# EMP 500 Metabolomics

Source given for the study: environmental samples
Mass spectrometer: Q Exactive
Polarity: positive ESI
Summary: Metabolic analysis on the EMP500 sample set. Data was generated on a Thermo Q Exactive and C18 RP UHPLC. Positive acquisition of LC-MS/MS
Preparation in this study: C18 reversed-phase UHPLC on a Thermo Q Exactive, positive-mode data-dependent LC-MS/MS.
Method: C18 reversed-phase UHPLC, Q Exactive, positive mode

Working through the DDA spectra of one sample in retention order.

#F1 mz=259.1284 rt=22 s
72.081,0.11 C4H10N+;
84.081,0.37 C5H10N+;
86.096,0.20 C5H12N+;
116.071,0.14 C5H10NO2+;
129.102,0.12 C6H13N2O+;
130.050,0.10 C5H8NO3+;
147.076,0.16 C5H11N2O3+;
184.084,0.11 C8H12N2O3+•;
244.105,0.21 C10H16N2O5+•;
259.129,1.00 C11H19N2O5+ precursor
Interpretation: Composition C11H19N2O5+; not identified further. Estimated probability 0.99.

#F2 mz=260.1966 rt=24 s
72.081,0.23 C4H10N+;
84.081,1.00 C5H10N+;
86.097,0.71 C5H12N+;
129.102,0.24 C6H13N2O+;
143.118,0.23 C7H15N2O+;
147.113,0.14 C6H15N2O2+;
148.060,0.12;
171.113,0.10 C8H15N2O2+;
243.170,0.12 C12H23N2O3+;
260.197,0.23 C12H26N3O3+ precursor
Interpretation: Likely formula C12H25N3O3 ([M+H]+, ion C12H26N3O3+). Estimated probability 0.96.
Structure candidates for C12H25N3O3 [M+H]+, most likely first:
isoleucyl-lysine, CCC(C)C(N)C(=O)NC(CCCCN)C(=O)O (0.17)
leucyllysine, CC(C)CC(N)C(=O)NC(CCCCN)C(=O)O (0.10)
H-Lys-Leu-OH, CC(C)CC(NC(=O)C(N)CCCCN)C(=O)O (0.04)
Lysyl-Isoleucine, CCC(C)C(NC(=O)C(N)CCCCN)C(=O)O (0.04)
other (0.65)

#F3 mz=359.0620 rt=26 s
70.065,0.23 C4H8N+;
72.081,0.19 C4H10N+;
81.034,0.34 C5H5O+;
84.081,0.22 C5H10N+;
86.096,0.37 C5H12N+;
134.982,0.58 CH5NaO4P+;
147.076,0.33 C5H11N2O3+;
149.032,0.26 C5H6N2NaO2+;
247.069,1.00;
359.062,0.53 C11H17N2NaO8P+ precursor
Interpretation: Likely formula C11H17N2O8P ([M+Na]+, ion C11H17N2NaO8P+). Estimated probability 0.92.
Structure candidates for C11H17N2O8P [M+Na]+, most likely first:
COP(=O)(O)OC1CC(n2cc(C)c(=O)[nH]c2=O)OC1CO (0.18)
Cc1cn(C2CC(O)C(C)(OCP(=O)(O)O)O2)c(=O)[nH]c1=O (0.04)
other (0.78)

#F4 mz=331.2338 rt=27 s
72.081,1.00 C4H10N+;
84.081,0.49 C5H10N+;
86.096,0.63 C5H12N+;
129.102,0.84 C6H13N2O+;
130.050,0.33 C5H8NO3+;
143.118,0.31 C7H15N2O+;
147.076,0.47 C5H11N2O3+;
157.134,0.36 C8H17N2O+;
161.092,0.21 C6H13N2O3+;
171.113,0.19 C8H15N2O2+
Interpretation: Likely formula C15H30N4O4 ([M+H]+, ion C15H31N4O4+). Estimated probability 0.98.

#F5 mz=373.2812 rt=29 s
70.065,0.13 C4H8N+;
72.081,0.11 C4H10N+;
84.081,0.33 C5H10N+;
86.097,1.00 C5H12N+;
129.102,0.34 C6H13N2O+;
130.086,0.37 C6H12NO2+;
147.113,0.63 C6H15N2O2+;
199.181,0.35 C11H23N2O+;
260.197,0.17 C12H26N3O3+;
373.282,0.35 C18H37N4O4+ precursor
Interpretation: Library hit: isoleucylisoleucyllysine; C18H36N4O4; [M+H]+; CCC(C)C(N)C(=O)NC(C(=O)NC(CCCCN)C(=O)O)C(C)CC. Regioisomers cannot be ruled out by MS2.
